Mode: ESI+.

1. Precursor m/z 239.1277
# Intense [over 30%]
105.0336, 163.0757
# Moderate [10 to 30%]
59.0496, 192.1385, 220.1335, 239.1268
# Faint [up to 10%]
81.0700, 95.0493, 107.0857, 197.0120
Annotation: Likely formula C13H18O4 ([M+H]+, ion C13H19O4+). Estimated probability 0.92. RT 4.2 min.
Chance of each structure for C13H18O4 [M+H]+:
2-[2-(2-methoxyethoxy)ethoxy]-1-phenylethanone, COCCOCCOCC(=O)c1ccccc1 (0.14)
1-(2-hydroxypropoxy)propan-2-yl benzoate, CC(O)COCC(C)OC(=O)c1ccccc1 (0.09)
not listed (0.77)
Assigned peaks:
59.0496 C3H7O+
81.0700 C6H9+
95.0493 C6H7O+
105.0336 C7H5O+
107.0857 C8H11+
163.0757 C10H11O2+
239.1268 C13H19O4+ (precursor)

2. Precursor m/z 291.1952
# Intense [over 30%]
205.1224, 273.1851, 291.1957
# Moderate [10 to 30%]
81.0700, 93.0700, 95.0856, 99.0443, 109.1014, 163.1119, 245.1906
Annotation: Composition C18H27O3+; not identified further. Estimated probability 1.00. RT 4.2 min.
Assigned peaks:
81.0700 C6H9+
93.0700 C7H9+
95.0856 C7H11+
99.0443 C5H7O2+
109.1014 C8H13+
163.1119 C11H15O+
205.1224 C13H17O2+
245.1906 C17H25O+
273.1851 C18H25O2+
291.1957 C18H27O3+ (precursor)

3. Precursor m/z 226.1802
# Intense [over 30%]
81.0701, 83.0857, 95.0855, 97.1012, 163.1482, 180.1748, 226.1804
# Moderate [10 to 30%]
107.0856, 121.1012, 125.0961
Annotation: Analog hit: FA 13:1;O2 | [M+H-H2O]+ | delta -0.9840 | +HN -O. 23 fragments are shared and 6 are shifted. Ion formula C13H24NO2+. Suggests O replaced by NH (such as acid to amide). The formula is firmer than the structure. RT 4.3 min.
Assigned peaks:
81.0701 C6H9+
83.0857 C6H11+
95.0855 C7H11+
97.1012 C7H13+
107.0856 C8H11+
125.0961 C8H13O+
163.1482 C12H19+
180.1748 C12H22N+
226.1804 C13H24NO2+ (precursor)

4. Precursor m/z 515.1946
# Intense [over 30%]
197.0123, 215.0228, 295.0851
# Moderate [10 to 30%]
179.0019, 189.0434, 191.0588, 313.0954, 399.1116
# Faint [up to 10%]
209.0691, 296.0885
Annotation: No annotation. RT 4.3 min.

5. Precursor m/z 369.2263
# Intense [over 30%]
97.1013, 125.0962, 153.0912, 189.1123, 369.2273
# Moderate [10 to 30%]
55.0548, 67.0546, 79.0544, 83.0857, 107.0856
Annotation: Composition C20H33O6+; not identified further. Estimated probability 0.98. RT 4.3 min.
Assigned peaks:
55.0548 C4H7+
67.0546 C5H7+
79.0544 C6H7+
83.0857 C6H11+
97.1013 C7H13+
107.0856 C8H11+
125.0962 C8H13O+
153.0912 C9H13O2+
189.1123 C9H17O4+
369.2273 C20H33O6+ (precursor)

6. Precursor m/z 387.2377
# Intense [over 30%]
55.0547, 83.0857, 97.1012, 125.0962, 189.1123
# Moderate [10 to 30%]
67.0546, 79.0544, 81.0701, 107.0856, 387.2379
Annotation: Composition C20H35O7+; not identified further. Estimated probability 1.00. RT 4.4 min.
Assigned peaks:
55.0547 C4H7+
67.0546 C5H7+
79.0544 C6H7+
81.0701 C6H9+
83.0857 C6H11+
97.1012 C7H13+
107.0856 C8H11+
125.0962 C8H13O+
189.1123 C9H17O4+
387.2379 C20H35O7+ (precursor)

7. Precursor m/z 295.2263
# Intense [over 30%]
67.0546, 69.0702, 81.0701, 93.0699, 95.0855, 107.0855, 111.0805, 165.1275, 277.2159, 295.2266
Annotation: Composition C18H31O3+; not identified further. Estimated probability 1.00. RT 4.4 min.
Assigned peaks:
67.0546 C5H7+
69.0702 C5H9+
81.0701 C6H9+
93.0699 C7H9+
95.0855 C7H11+
107.0855 C8H11+
111.0805 C7H11O+
165.1275 C11H17O+
277.2159 C18H29O2+
295.2266 C18H31O3+ (precursor)

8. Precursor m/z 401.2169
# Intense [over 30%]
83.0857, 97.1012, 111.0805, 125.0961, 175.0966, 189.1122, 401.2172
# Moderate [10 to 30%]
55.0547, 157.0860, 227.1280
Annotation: Ion formula probably C20H33O8+. Estimated probability 0.70. RT 4.4 min.
Assigned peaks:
55.0547 C4H7+
83.0857 C6H11+
97.1012 C7H13+
111.0805 C7H11O+
125.0961 C8H13O+
157.0860 C8H13O3+
175.0966 C8H15O4+
189.1122 C9H17O4+
227.1280 C12H19O4+
401.2172 C20H33O8+ (precursor)

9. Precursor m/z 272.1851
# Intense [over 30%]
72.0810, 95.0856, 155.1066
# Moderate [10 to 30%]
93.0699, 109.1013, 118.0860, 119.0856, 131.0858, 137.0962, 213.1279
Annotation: Likely formula C14H25NO4 ([M+H]+, ion C14H26NO4+). Estimated probability 0.92. RT 4.4 min.
Assigned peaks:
72.0810 C4H10N+
93.0699 C7H9+
95.0856 C7H11+
109.1013 C8H13+
118.0860 C5H12NO2+
119.0856 C9H11+
131.0858 C10H11+
137.0962 C9H13O+
155.1066 C9H15O2+

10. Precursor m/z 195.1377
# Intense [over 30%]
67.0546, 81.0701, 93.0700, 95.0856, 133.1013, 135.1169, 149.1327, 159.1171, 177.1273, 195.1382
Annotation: Composition C12H19O2+; not identified further. Estimated probability 1.00. RT 4.4 min.
Assigned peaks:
67.0546 C5H7+
81.0701 C6H9+
93.0700 C7H9+
95.0856 C7H11+
133.1013 C10H13+
135.1169 C10H15+
149.1327 C11H17+
159.1171 C12H15+
177.1273 C12H17O+
195.1382 C12H19O2+ (precursor)

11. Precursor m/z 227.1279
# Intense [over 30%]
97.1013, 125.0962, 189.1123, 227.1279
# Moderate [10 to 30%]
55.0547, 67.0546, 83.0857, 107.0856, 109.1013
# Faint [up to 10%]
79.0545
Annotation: Composition C12H19O4+; not identified further. Possibly formed in the source. Estimated probability 1.00. RT 4.4 min.
Assigned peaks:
55.0547 C4H7+
67.0546 C5H7+
79.0545 C6H7+
83.0857 C6H11+
97.1013 C7H13+
107.0856 C8H11+
109.1013 C8H13+
125.0962 C8H13O+
189.1123 C9H17O4+
227.1279 C12H19O4+ (precursor)

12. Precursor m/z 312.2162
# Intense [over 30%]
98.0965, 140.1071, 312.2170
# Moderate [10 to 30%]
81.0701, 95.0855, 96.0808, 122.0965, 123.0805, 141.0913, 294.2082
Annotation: Composition C17H30NO4+; not identified further. Estimated probability 0.99. RT 4.4 min.
Assigned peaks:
81.0701 C6H9+
95.0855 C7H11+
96.0808 C6H10N+
98.0965 C6H12N+
122.0965 C8H12N+
123.0805 C8H11O+
140.1071 C8H14NO+
141.0913 C8H13O2+
312.2170 C17H30NO4+ (precursor)

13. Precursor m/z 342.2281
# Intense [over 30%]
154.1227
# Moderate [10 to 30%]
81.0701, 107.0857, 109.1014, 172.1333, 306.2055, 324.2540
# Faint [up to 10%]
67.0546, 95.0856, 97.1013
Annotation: Likely formula C18H31NO5 ([M+H]+, ion C18H32NO5+). Estimated probability 0.92. RT 4.5 min.
Chance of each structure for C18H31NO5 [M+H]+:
O=C(O)CCCCCCCC(=O)NCC1(CC(=O)O)CCCCC1 (in silico) (0.12)
not listed (0.88)
Assigned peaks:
67.0546 C5H7+
81.0701 C6H9+
95.0856 C7H11+
97.1013 C7H13+
107.0857 C8H11+
109.1014 C8H13+
154.1227 C9H16NO+
172.1333 C9H18NO2+
306.2055 C18H28NO3+

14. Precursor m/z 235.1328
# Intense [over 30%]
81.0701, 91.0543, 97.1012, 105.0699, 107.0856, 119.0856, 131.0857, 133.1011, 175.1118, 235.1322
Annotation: Composition C14H19O3+; not identified further. Estimated probability 1.00. RT 4.5 min.
Assigned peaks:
81.0701 C6H9+
91.0543 C7H7+
97.1012 C7H13+
105.0699 C8H9+
107.0856 C8H11+
119.0856 C9H11+
131.0857 C10H11+
133.1011 C10H13+
175.1118 C12H15O+
235.1322 C14H19O3+ (precursor)

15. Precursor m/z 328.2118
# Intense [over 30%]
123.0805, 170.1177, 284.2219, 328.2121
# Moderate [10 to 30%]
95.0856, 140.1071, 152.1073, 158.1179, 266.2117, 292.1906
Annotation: Composition C17H30NO5+; not identified further. Estimated probability 0.99. RT 4.5 min.
Assigned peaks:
95.0856 C7H11+
123.0805 C8H11O+
140.1071 C8H14NO+
152.1073 C9H14NO+
158.1179 C8H16NO2+
170.1177 C9H16NO2+
266.2117 C16H28NO2+
284.2219 C16H30NO3+
292.1906 C17H26NO3+
328.2121 C17H30NO5+ (precursor)

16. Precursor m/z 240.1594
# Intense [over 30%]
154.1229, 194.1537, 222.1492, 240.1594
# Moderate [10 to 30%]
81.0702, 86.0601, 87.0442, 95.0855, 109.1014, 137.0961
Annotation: Likely formula C13H21NO3 ([M+H]+, ion C13H22NO3+). Estimated probability 0.79. RT 4.5 min.
Assigned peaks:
81.0702 C6H9+
86.0601 C4H8NO+
87.0442 C4H7O2+
95.0855 C7H11+
109.1014 C8H13+
137.0961 C9H13O+
154.1229 C9H16NO+
194.1537 C12H20NO+
222.1492 C13H20NO2+
240.1594 C13H22NO3+ (precursor)

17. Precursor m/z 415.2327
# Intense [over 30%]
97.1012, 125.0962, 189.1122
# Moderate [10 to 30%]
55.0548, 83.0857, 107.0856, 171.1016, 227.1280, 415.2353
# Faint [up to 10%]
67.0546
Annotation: Composition C21H35O8+; not identified further. Estimated probability 0.94. RT 4.6 min.
Assigned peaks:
55.0548 C4H7+
67.0546 C5H7+
83.0857 C6H11+
97.1012 C7H13+
107.0856 C8H11+
125.0962 C8H13O+
171.1016 C9H15O3+
189.1122 C9H17O4+
227.1280 C12H19O4+
415.2353 C21H35O8+ (precursor)

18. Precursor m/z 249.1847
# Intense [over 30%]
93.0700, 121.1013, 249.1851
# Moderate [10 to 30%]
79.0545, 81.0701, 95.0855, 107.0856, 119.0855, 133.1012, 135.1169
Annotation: Composition C16H25O2+; not identified further. Estimated probability 1.00. RT 4.6 min.
Assigned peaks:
79.0545 C6H7+
81.0701 C6H9+
93.0700 C7H9+
95.0855 C7H11+
107.0856 C8H11+
119.0855 C9H11+
133.1012 C10H13+
135.1169 C10H15+
249.1851 C16H25O2+ (precursor)

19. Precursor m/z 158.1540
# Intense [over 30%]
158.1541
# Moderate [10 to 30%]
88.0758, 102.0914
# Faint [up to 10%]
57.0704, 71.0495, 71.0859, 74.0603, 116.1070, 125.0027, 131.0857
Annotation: Likely formula C9H19NO ([M+H]+, ion C9H20NO+). Estimated probability 0.95. RT 4.6 min.
Assigned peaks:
57.0704 C4H9+
71.0495 C4H7O+
71.0859 C5H11+
74.0603 C3H8NO+
88.0758 C4H10NO+
102.0914 C5H12NO+
116.1070 C6H14NO+
158.1541 C9H20NO+ (precursor)

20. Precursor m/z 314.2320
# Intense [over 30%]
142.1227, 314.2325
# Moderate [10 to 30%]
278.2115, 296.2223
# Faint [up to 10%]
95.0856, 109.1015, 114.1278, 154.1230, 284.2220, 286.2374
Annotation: Composition C17H32NO4+; not identified further. Estimated probability 0.97. RT 4.6 min.
Assigned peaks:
95.0856 C7H11+
109.1015 C8H13+
114.1278 C7H16N+
142.1227 C8H16NO+
154.1230 C9H16NO+
278.2115 C17H28NO2+
284.2220 C16H30NO3+
286.2374 C16H32NO3+
296.2223 C17H30NO3+
314.2325 C17H32NO4+ (precursor)

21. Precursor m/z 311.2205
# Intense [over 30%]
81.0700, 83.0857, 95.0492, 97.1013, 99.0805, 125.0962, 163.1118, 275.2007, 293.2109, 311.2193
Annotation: Unknown. RT 4.6 min.

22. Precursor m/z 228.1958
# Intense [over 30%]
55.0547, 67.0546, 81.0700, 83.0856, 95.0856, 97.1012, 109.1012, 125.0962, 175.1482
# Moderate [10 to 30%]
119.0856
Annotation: Composition C13H26NO2+; not identified further. Estimated probability 1.00. RT 4.7 min.
Assigned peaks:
55.0547 C4H7+
67.0546 C5H7+
81.0700 C6H9+
83.0856 C6H11+
95.0856 C7H11+
97.1012 C7H13+
109.1012 C8H13+
119.0856 C9H11+
125.0962 C8H13O+
175.1482 C13H19+

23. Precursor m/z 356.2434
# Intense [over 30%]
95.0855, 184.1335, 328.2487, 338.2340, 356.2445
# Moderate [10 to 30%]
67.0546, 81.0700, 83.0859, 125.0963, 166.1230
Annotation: Composition C19H34NO5+; not identified further. Estimated probability 0.98. RT 4.7 min.
Assigned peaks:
67.0546 C5H7+
81.0700 C6H9+
83.0859 C6H11+
95.0855 C7H11+
125.0963 C8H13O+
166.1230 C10H16NO+
184.1335 C10H18NO2+
328.2487 C18H34NO4+
338.2340 C19H32NO4+
356.2445 C19H34NO5+ (precursor)

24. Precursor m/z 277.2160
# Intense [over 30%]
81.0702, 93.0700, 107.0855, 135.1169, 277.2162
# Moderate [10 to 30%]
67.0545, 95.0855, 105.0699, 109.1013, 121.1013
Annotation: Composition C18H29O2+; not identified further. Estimated probability 1.00. RT 4.7 min.
Assigned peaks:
67.0545 C5H7+
81.0702 C6H9+
93.0700 C7H9+
95.0855 C7H11+
105.0699 C8H9+
107.0855 C8H11+
109.1013 C8H13+
135.1169 C10H15+
277.2162 C18H29O2+ (precursor)

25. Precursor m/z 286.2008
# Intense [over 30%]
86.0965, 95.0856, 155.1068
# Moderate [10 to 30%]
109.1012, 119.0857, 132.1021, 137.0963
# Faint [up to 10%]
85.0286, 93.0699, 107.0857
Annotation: Composition C15H28NO4+; not identified further. Estimated probability 1.00. RT 4.7 min.
Assigned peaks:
85.0286 C4H5O2+
86.0965 C5H12N+
93.0699 C7H9+
95.0856 C7H11+
107.0857 C8H11+
109.1012 C8H13+
119.0857 C9H11+
132.1021 C6H14NO2+
137.0963 C9H13O+
155.1068 C9H15O2+

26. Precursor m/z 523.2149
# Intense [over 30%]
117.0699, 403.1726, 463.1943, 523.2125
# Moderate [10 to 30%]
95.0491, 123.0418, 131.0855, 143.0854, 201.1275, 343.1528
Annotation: Likely formula C24H36O11 ([M+Na]+, ion C24H36NaO11+). Estimated probability 0.96. RT 4.7 min.
Assigned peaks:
95.0491 C6H7O+
117.0699 C9H9+
123.0418 C5H8NaO2+
131.0855 C10H11+
143.0854 C11H11+
201.1275 C14H17O+
343.1528 C18H24NaO5+
403.1726 C20H28NaO7+
463.1943 C22H32NaO9+
523.2125 C24H36NaO11+ (precursor)

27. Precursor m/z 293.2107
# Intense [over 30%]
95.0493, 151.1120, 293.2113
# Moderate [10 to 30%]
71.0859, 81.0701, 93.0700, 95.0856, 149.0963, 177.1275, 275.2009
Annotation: Composition C18H29O3+; not identified further. Estimated probability 1.00. RT 4.8 min.
Assigned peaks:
71.0859 C5H11+
81.0701 C6H9+
93.0700 C7H9+
95.0493 C6H7O+
95.0856 C7H11+
149.0963 C10H13O+
151.1120 C10H15O+
177.1275 C12H17O+
275.2009 C18H27O2+
293.2113 C18H29O3+ (precursor)

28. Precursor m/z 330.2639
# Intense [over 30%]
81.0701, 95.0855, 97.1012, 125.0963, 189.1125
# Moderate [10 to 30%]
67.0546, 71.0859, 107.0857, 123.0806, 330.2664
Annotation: Composition C18H36NO4+; not identified further. Estimated probability 0.99. RT 4.8 min.
Assigned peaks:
67.0546 C5H7+
71.0859 C5H11+
81.0701 C6H9+
95.0855 C7H11+
97.1012 C7H13+
107.0857 C8H11+
123.0806 C8H11O+
125.0963 C8H13O+
189.1125 C9H17O4+
330.2664 C18H36NO4+ (precursor)

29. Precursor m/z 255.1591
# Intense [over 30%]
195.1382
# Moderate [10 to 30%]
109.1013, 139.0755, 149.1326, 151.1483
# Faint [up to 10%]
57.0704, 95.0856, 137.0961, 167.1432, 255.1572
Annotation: Composition C14H23O4+; not identified further. Estimated probability 0.99. RT 4.8 min.
Assigned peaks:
57.0704 C4H9+
95.0856 C7H11+
109.1013 C8H13+
137.0961 C9H13O+
139.0755 C8H11O2+
149.1326 C11H17+
151.1483 C11H19+
167.1432 C11H19O+
195.1382 C12H19O2+
255.1572 C14H23O4+ (precursor)

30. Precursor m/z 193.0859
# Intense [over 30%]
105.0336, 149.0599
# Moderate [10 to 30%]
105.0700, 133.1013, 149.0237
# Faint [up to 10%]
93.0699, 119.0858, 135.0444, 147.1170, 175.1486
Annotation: Composition C11H13O3+; not identified further. Estimated probability 0.99. RT 4.9 min.
Assigned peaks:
93.0699 C7H9+
105.0336 C7H5O+
105.0700 C8H9+
119.0858 C9H11+
135.0444 C8H7O2+
149.0237 C8H5O3+
149.0599 C9H9O2+

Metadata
Mass spectrometer: Q Exactive
Study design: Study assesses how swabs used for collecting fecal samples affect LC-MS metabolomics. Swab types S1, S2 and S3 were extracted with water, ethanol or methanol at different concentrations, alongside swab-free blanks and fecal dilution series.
Run type: blank
Method: C18 RP-UHPLC Q Exactive positive
Study: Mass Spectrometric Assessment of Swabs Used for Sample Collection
